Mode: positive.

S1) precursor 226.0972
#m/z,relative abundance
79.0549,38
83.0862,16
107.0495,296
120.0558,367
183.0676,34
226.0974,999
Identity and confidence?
C13H11N3O, seen as [M+H]+; assigned to Drometrizole, Cc1ccc(O)c(-n2nc3ccccc3n2)c1. Likely class: Azoles. RT = 16.0 min.
Annotated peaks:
  m/z 79.0549 C6H7+
  m/z 107.0495 C7H7O+ (piece *c1cc(C)ccc1O)
  m/z 120.0558 C6H6N3+ (piece *n1nc2ccccc2n1)
  m/z 226.0974 C13H12N3O+ precursor
Structure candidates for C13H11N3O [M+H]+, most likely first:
  95% Drometrizole, Cc1ccc(O)c(-n2nc3ccccc3n2)c1
  5% other

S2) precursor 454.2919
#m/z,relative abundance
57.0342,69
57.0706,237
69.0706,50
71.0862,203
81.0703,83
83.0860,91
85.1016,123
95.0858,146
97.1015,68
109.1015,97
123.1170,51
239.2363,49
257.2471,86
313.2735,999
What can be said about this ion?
lysophosphatidylethanolamine; LPE 16:0; C21H44NO7P; [M+H]+. RT = 16.0 min.
Annotated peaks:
  m/z 57.0342 C3H5O+
  m/z 57.0706 C4H9+
  m/z 69.0706 C5H9+
  m/z 71.0862 C5H11+
  m/z 81.0703 C6H9+
  m/z 83.0860 C6H11+
  m/z 85.1016 C6H13+
  m/z 95.0858 C7H11+
  m/z 97.1015 C7H13+
  m/z 109.1015 C8H13+
  m/z 123.1170 C9H15+

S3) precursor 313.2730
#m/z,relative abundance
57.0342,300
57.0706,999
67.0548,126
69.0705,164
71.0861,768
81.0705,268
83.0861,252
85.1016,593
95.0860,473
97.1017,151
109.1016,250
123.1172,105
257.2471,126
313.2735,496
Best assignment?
The ion is C19H37O3+. Likely class: Glycerolipids. May be an in-source fragment. RT = 16.0 min.
Annotated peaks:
  m/z 57.0342 C3H5O+
  m/z 57.0706 C4H9+
  m/z 67.0548 C5H7+
  m/z 69.0705 C5H9+
  m/z 71.0861 C5H11+
  m/z 81.0705 C6H9+
  m/z 83.0861 C6H11+
  m/z 85.1016 C6H13+
  m/z 95.0860 C7H11+
  m/z 97.1017 C7H13+
  m/z 109.1016 C8H13+
  m/z 123.1172 C9H15+
  m/z 313.2735 C19H37O3+ precursor

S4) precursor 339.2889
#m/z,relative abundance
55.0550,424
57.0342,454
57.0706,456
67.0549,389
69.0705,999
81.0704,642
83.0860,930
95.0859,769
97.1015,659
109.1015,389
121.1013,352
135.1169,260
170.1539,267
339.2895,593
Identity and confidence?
The ion is C21H39O3+. RT = 16.0 min.
Annotated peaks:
  m/z 55.0550 C4H7+
  m/z 57.0342 C3H5O+
  m/z 57.0706 C4H9+
  m/z 67.0549 C5H7+
  m/z 69.0705 C5H9+
  m/z 81.0704 C6H9+
  m/z 83.0860 C6H11+
  m/z 95.0859 C7H11+
  m/z 97.1015 C7H13+
  m/z 109.1015 C8H13+
  m/z 121.1013 C9H13+
  m/z 135.1169 C10H15+
  m/z 339.2895 C21H39O3+ precursor

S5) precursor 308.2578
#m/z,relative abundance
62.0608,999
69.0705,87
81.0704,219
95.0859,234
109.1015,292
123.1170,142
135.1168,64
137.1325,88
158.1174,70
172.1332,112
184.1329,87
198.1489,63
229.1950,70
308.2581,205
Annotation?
[M+H]+ of NAE 17:3, C19H33NO2 (rule-based lipid annotation). RT = 16.1 min.
Annotated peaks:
  m/z 62.0608 C2H8NO+
  m/z 69.0705 C5H9+
  m/z 81.0704 C6H9+
  m/z 95.0859 C7H11+
  m/z 109.1015 C8H13+
  m/z 123.1170 C9H15+
  m/z 135.1168 C10H15+
  m/z 137.1325 C10H17+
  m/z 158.1174 C8H16NO2+
  m/z 172.1332 C9H18NO2+
  m/z 184.1329 C10H18NO2+
  m/z 198.1489 C11H20NO2+
  m/z 229.1950 C17H25+
  m/z 308.2581 C19H34NO2+ precursor

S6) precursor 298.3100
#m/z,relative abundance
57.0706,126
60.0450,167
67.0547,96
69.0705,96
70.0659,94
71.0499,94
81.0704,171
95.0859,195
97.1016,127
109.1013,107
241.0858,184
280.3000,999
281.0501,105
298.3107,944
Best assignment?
The ion is C19H40NO+. RT = 16.1 min.
Annotated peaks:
  m/z 57.0706 C4H9+
  m/z 60.0450 C2H6NO+
  m/z 67.0547 C5H7+
  m/z 69.0705 C5H9+
  m/z 70.0659 C4H8N+
  m/z 71.0499 C4H7O+
  m/z 81.0704 C6H9+
  m/z 95.0859 C7H11+
  m/z 97.1016 C7H13+
  m/z 109.1013 C8H13+
  m/z 280.3000 C19H38N+
  m/z 298.3107 C19H40NO+ precursor

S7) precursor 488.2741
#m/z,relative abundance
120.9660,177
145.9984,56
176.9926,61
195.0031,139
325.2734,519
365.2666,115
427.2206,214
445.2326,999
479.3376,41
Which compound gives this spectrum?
Likely formula C22H44NO7P ([M+Na]+, ion C22H44NNaO7P+). Likely class: Glycerophospholipids. RT = 16.1 min.
Annotated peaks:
  m/z 145.9984 C2H6NNaO3P+
  m/z 176.9926 C3H7NaO5P+
  m/z 195.0031 C3H9NaO6P+
  m/z 365.2666 C20H38NaO4+
  m/z 445.2326 C20H39NaO7P+

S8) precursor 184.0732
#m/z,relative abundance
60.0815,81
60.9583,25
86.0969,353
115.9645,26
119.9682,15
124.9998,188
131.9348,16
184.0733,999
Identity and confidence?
The ion is C5H15NO4P+. May be an in-source fragment. RT = 16.1 min.
Annotated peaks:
  m/z 60.0815 C3H10N+
  m/z 86.0969 C5H12N+
  m/z 124.9998 C2H6O4P+
  m/z 184.0733 C5H15NO4P+ precursor

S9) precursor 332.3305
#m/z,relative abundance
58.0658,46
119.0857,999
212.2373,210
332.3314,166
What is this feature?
The ion is C23H42N+. Likely class: Benzene and substituted derivatives. RT = 16.1 min.
Annotated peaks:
  m/z 58.0658 C3H8N+
  m/z 119.0857 C9H11+
  m/z 212.2373 C14H30N+
  m/z 332.3314 C23H42N+ precursor

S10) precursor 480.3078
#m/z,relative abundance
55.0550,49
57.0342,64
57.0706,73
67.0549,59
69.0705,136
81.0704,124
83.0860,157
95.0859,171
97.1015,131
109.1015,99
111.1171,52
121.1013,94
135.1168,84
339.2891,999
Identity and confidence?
Lipid: LPE 18:1 (C23H46NO7P, [M+H]+). RT = 16.2 min.
Annotated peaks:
  m/z 55.0550 C4H7+
  m/z 57.0342 C3H5O+
  m/z 57.0706 C4H9+
  m/z 67.0549 C5H7+
  m/z 69.0705 C5H9+
  m/z 81.0704 C6H9+
  m/z 83.0860 C6H11+
  m/z 95.0859 C7H11+
  m/z 97.1015 C7H13+
  m/z 109.1015 C8H13+
  m/z 111.1171 C8H15+
  m/z 121.1013 C9H13+
  m/z 135.1168 C10H15+

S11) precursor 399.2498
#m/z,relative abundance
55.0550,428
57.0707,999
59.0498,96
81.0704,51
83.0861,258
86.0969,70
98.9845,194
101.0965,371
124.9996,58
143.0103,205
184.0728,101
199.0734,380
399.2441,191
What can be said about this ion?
Tri(butoxyethyl)phosphate, CCCCOCCOP(=O)(OCCOCCCC)OCCOCCCC or a close isomer (C18H39O7P, [M+H]+). RT = 16.3 min.
Annotated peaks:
  m/z 55.0550 C4H7+
  m/z 57.0707 C4H9+
  m/z 59.0498 C3H7O+
  m/z 81.0704 C6H9+
  m/z 83.0861 C6H11+
  m/z 98.9845 H4O4P+
  m/z 101.0965 C6H13O+
  m/z 124.9996 C2H6O4P+
  m/z 143.0103 C2H8O5P+
  m/z 184.0728 C9H12O4+•
  m/z 199.0734 C6H16O5P+
Structure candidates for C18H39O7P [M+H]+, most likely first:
  47% Tri(butoxyethyl)phosphate, CCCCOCCOP(=O)(OCCOCCCC)OCCOCCCC
  53% other

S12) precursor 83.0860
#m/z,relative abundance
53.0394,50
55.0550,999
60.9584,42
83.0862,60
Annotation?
Unassigned. RT = 16.4 min

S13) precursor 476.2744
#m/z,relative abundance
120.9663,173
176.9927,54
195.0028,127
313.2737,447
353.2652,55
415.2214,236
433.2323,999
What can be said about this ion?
C21H44NO7P, seen as [M+Na]+: LPE 16:0. (lysophosphatidylethanolamine). RT = 16.4 min.
Annotated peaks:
  m/z 176.9927 C3H7NaO5P+
  m/z 195.0028 C3H9NaO6P+
  m/z 313.2737 C19H37O3+

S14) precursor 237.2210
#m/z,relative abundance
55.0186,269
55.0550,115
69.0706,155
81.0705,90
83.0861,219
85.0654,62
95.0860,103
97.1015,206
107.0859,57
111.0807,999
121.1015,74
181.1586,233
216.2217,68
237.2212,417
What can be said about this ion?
The ion is C16H29O+. RT = 16.4 min.
Annotated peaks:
  m/z 55.0186 C3H3O+
  m/z 55.0550 C4H7+
  m/z 69.0706 C5H9+
  m/z 81.0705 C6H9+
  m/z 83.0861 C6H11+
  m/z 85.0654 C5H9O+
  m/z 95.0860 C7H11+
  m/z 97.1015 C7H13+
  m/z 107.0859 C8H11+
  m/z 111.0807 C7H11O+
  m/z 121.1015 C9H13+
  m/z 181.1586 C12H21O+
  m/z 237.2212 C16H29O+ precursor

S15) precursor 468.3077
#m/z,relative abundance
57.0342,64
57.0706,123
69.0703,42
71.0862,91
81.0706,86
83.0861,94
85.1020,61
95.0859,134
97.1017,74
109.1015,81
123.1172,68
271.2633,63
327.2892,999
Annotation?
Lipid: LPE 17:0 (C22H46NO7P, [M+H]+). RT = 16.4 min.
Annotated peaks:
  m/z 57.0342 C3H5O+
  m/z 57.0706 C4H9+
  m/z 69.0703 C5H9+
  m/z 71.0862 C5H11+
  m/z 81.0706 C6H9+
  m/z 83.0861 C6H11+
  m/z 85.1020 C6H13+
  m/z 95.0859 C7H11+
  m/z 97.1017 C7H13+
  m/z 109.1015 C8H13+
  m/z 123.1172 C9H15+
  m/z 271.2633 C17H35O2+

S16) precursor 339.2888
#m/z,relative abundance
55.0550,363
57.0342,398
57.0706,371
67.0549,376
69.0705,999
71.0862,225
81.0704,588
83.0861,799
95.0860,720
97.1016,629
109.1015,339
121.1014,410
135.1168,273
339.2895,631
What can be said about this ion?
Likely formula C21H40O4 ([M+H-H2O]+, ion C21H39O3+). Likely class: Glycerolipids. RT = 16.4 min.
Annotated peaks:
  m/z 55.0550 C4H7+
  m/z 57.0342 C3H5O+
  m/z 57.0706 C4H9+
  m/z 67.0549 C5H7+
  m/z 69.0705 C5H9+
  m/z 71.0862 C5H11+
  m/z 81.0704 C6H9+
  m/z 83.0861 C6H11+
  m/z 95.0860 C7H11+
  m/z 97.1016 C7H13+
  m/z 109.1015 C8H13+
  m/z 121.1014 C9H13+
  m/z 135.1168 C10H15+
  m/z 339.2895 C21H39O3+ precursor

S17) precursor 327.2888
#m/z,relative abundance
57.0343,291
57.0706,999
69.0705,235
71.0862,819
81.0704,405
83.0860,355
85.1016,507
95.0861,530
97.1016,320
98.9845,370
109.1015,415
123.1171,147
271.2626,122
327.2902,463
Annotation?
The ion is C20H39O3+. Likely class: Glycerolipids. May be an in-source fragment. RT = 16.4 min.
Annotated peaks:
  m/z 57.0343 C3H5O+
  m/z 57.0706 C4H9+
  m/z 69.0705 C5H9+
  m/z 71.0862 C5H11+
  m/z 81.0704 C6H9+
  m/z 83.0860 C6H11+
  m/z 85.1016 C6H13+
  m/z 95.0861 C7H11+
  m/z 97.1016 C7H13+
  m/z 109.1015 C8H13+
  m/z 123.1171 C9H15+
  m/z 327.2902 C20H39O3+ precursor

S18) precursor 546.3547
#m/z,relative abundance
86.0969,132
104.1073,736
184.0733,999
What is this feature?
LPC 20:3, C28H52NO7P, [M+H]+; lysophosphatidylcholine by its class-specific fragments. RT = 16.4 min.
Annotated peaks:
  m/z 86.0969 C5H12N+
  m/z 104.1073 C5H14NO+
  m/z 184.0733 C5H15NO4P+

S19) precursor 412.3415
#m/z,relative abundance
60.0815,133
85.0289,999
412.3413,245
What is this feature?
[M+H]+ of CAR 17:1, C24H45NO4 (rule-based lipid annotation). RT = 16.5 min.
Annotated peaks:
  m/z 60.0815 C3H10N+
  m/z 85.0289 C4H5O2+
  m/z 412.3413 C24H46NO4+ precursor

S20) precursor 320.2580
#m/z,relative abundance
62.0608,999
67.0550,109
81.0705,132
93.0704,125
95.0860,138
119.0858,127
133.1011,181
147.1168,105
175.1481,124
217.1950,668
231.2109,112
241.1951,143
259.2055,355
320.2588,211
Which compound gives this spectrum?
Fragments are those of a N-acylethanolamine. Mass fits NAE 18:4, C20H33NO2, as [M+H]+. Double-bond position and branching are not determined. RT = 16.5 min.
Annotated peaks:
  m/z 62.0608 C2H8NO+
  m/z 67.0550 C5H7+
  m/z 81.0705 C6H9+
  m/z 93.0704 C7H9+
  m/z 95.0860 C7H11+
  m/z 119.0858 C9H11+
  m/z 133.1011 C10H13+
  m/z 147.1168 C11H15+
  m/z 175.1481 C13H19+
  m/z 217.1950 C16H25+
  m/z 231.2109 C17H27+
  m/z 241.1951 C18H25+
  m/z 259.2055 C18H27O+
  m/z 320.2588 C20H34NO2+ precursor

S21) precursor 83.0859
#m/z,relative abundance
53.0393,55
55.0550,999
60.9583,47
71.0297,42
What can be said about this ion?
Not annotated. RT = 16.6 min

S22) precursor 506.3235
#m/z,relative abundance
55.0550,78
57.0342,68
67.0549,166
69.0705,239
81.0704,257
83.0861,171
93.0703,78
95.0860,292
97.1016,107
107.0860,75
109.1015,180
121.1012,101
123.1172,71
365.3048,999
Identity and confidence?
lysophosphatidylethanolamine; LPE 20:2; C25H48NO7P; [M+H]+. RT = 16.6 min.
Annotated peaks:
  m/z 55.0550 C4H7+
  m/z 57.0342 C3H5O+
  m/z 67.0549 C5H7+
  m/z 69.0705 C5H9+
  m/z 81.0704 C6H9+
  m/z 83.0861 C6H11+
  m/z 93.0703 C7H9+
  m/z 95.0860 C7H11+
  m/z 97.1016 C7H13+
  m/z 107.0860 C8H11+
  m/z 109.1015 C8H13+
  m/z 121.1012 C9H13+
  m/z 123.1172 C9H15+

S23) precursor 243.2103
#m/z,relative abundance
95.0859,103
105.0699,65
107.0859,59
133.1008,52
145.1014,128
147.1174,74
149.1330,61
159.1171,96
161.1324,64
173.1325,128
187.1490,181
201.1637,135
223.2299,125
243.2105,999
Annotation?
The ion is C18H27+. RT = 16.6 min.
Annotated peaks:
  m/z 95.0859 C7H11+
  m/z 105.0699 C8H9+
  m/z 107.0859 C8H11+
  m/z 133.1008 C10H13+
  m/z 145.1014 C11H13+
  m/z 147.1174 C11H15+
  m/z 149.1330 C11H17+
  m/z 159.1171 C12H15+
  m/z 161.1324 C12H17+
  m/z 173.1325 C13H17+
  m/z 187.1490 C14H19+
  m/z 201.1637 C15H21+
  m/z 243.2105 C18H27+ precursor
Structure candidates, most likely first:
  6% CC(=CCO)C1=CC2=C(CCCC1)CCCC2(C)C as [M+H-H2O]+
  4% CC1=CCC2(O)C(C)(C)C3CC1C2(C)CC3=C(C)C as [M+H-H2O]+
  3% C=C1C=C2CCC3CCCC2(C3C)C2C1C2(C)C as [M+H]+
  87% other

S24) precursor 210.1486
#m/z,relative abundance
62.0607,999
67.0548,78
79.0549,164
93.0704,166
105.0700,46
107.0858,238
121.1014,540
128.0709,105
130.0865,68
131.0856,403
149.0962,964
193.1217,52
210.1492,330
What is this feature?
The ion is C12H20NO2+. RT = 16.7 min.
Annotated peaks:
  m/z 62.0607 C2H8NO+
  m/z 67.0548 C5H7+
  m/z 79.0549 C6H7+
  m/z 93.0704 C7H9+
  m/z 105.0700 C8H9+
  m/z 107.0858 C8H11+
  m/z 121.1014 C9H13+
  m/z 128.0709 C6H10NO2+
  m/z 130.0865 C6H12NO2+
  m/z 131.0856 C10H11+
  m/z 149.0962 C10H13O+
  m/z 210.1492 C12H20NO2+ precursor

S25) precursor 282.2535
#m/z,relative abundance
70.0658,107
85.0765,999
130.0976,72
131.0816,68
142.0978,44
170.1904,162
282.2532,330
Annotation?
Ion formula probably C16H32N3O+. Likely class: Carboxylic acids and derivatives. RT = 16.7 min.
Annotated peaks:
  m/z 70.0658 C4H8N+
  m/z 85.0765 C4H9N2+
  m/z 130.0976 C5H12N3O+
  m/z 142.0978 C6H12N3O+
  m/z 170.1904 C11H24N+
  m/z 282.2532 C16H32N3O+ precursor

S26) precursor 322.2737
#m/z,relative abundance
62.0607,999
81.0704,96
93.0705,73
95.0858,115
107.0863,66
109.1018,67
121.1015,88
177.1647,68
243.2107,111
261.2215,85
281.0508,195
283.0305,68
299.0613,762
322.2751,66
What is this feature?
[M+H]+ of NAE 18:3, C20H35NO2 (rule-based lipid annotation). RT = 16.8 min.
Annotated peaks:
  m/z 62.0607 C2H8NO+
  m/z 81.0704 C6H9+
  m/z 93.0705 C7H9+
  m/z 95.0858 C7H11+
  m/z 107.0863 C8H11+
  m/z 109.1018 C8H13+
  m/z 121.1015 C9H13+
  m/z 177.1647 C13H21+
  m/z 243.2107 C18H27+
  m/z 261.2215 C18H29O+
  m/z 322.2751 C20H36NO2+ precursor

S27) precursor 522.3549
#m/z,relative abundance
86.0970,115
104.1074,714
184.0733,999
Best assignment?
[M+H]+ of LPC 18:1, C26H52NO7P (rule-based lipid annotation). RT = 16.8 min.
Annotated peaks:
  m/z 86.0970 C5H12N+
  m/z 104.1074 C5H14NO+
  m/z 184.0733 C5H15NO4P+

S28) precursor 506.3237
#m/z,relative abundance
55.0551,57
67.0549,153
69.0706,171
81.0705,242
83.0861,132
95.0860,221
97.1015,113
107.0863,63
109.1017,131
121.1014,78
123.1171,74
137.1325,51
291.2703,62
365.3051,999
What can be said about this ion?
Level 3: LPE 20:2 | C25H48NO7P | [M+H]+. RT = 16.9 min.
Annotated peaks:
  m/z 55.0551 C4H7+
  m/z 67.0549 C5H7+
  m/z 69.0706 C5H9+
  m/z 81.0705 C6H9+
  m/z 83.0861 C6H11+
  m/z 95.0860 C7H11+
  m/z 97.1015 C7H13+
  m/z 107.0863 C8H11+
  m/z 109.1017 C8H13+
  m/z 121.1014 C9H13+
  m/z 123.1171 C9H15+
  m/z 137.1325 C10H17+
  m/z 365.3051 C23H41O3+

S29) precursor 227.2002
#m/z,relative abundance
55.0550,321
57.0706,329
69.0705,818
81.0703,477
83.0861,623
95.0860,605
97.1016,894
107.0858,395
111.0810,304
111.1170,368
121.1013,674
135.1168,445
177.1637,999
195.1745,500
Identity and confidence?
The ion is C14H27O2+. Likely class: Fatty Acyls. RT = 17.0 min.
Annotated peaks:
  m/z 55.0550 C4H7+
  m/z 57.0706 C4H9+
  m/z 69.0705 C5H9+
  m/z 81.0703 C6H9+
  m/z 83.0861 C6H11+
  m/z 95.0860 C7H11+
  m/z 97.1016 C7H13+
  m/z 107.0858 C8H11+
  m/z 111.0810 C7H11O+
  m/z 111.1170 C8H15+
  m/z 121.1013 C9H13+
  m/z 177.1637 C13H21+
  m/z 195.1745 C13H23O+

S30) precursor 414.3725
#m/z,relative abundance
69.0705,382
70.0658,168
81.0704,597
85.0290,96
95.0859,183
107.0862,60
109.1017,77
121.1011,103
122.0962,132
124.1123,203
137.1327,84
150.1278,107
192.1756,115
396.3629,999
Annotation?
Formula only (level 4): C28H47NO, [M+H]+. RT = 17.2 min.
Annotated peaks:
  m/z 69.0705 C5H9+
  m/z 70.0658 C4H8N+
  m/z 81.0704 C6H9+
  m/z 95.0859 C7H11+
  m/z 107.0862 C8H11+
  m/z 109.1017 C8H13+
  m/z 121.1011 C9H13+
  m/z 122.0962 C8H12N+
  m/z 124.1123 C8H14N+
  m/z 137.1327 C10H17+
  m/z 150.1278 C10H16N+
  m/z 192.1756 C13H22N+
  m/z 396.3629 C28H46N+

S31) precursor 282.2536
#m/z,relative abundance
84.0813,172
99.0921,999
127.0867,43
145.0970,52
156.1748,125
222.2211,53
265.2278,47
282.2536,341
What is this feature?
Formula only (level 4): C16H31N3O, [M+H]+. RT = 17.2 min.
Annotated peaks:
  m/z 84.0813 C5H10N+
  m/z 99.0921 C5H11N2+
  m/z 127.0867 C6H11N2O+
  m/z 156.1748 C10H22N+
  m/z 265.2278 C16H29N2O+
  m/z 282.2536 C16H32N3O+ precursor

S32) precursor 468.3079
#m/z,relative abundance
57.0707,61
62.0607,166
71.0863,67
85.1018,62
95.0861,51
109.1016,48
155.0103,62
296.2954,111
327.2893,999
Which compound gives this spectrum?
LPE 17:0, C22H46NO7P, [M+H]+; lysophosphatidylethanolamine by its class-specific fragments. RT = 17.2 min.
Annotated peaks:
  m/z 57.0707 C4H9+
  m/z 62.0607 C2H8NO+
  m/z 71.0863 C5H11+
  m/z 85.1018 C6H13+
  m/z 95.0861 C7H11+
  m/z 109.1016 C8H13+
  m/z 155.0103 C3H8O5P+
  m/z 296.2954 C19H38NO+
  m/z 327.2893 C20H39O3+

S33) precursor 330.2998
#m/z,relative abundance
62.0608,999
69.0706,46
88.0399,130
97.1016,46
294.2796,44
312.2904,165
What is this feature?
Likely formula C19H39NO3 ([M+H]+, ion C19H40NO3+). Likely class: Organonitrogen compounds. RT = 17.2 min.
Annotated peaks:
  m/z 62.0608 C2H8NO+
  m/z 69.0706 C5H9+
  m/z 88.0399 C3H6NO2+
  m/z 97.1016 C7H13+
  m/z 294.2796 C19H36NO+
  m/z 312.2904 C19H38NO2+
Structure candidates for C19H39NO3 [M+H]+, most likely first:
  13% CCCCCCCCCCCCCCC(O)CC(=O)NCCO (in silico)
  87% other

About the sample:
Organism or sample type: Caenorhabditis elegans
Acquired on: Q Exactive HF
Genotype: wild type (N2)
Method: MS2 acquisition: top5
Material: spent medium (exo-metabolome)
Dataset: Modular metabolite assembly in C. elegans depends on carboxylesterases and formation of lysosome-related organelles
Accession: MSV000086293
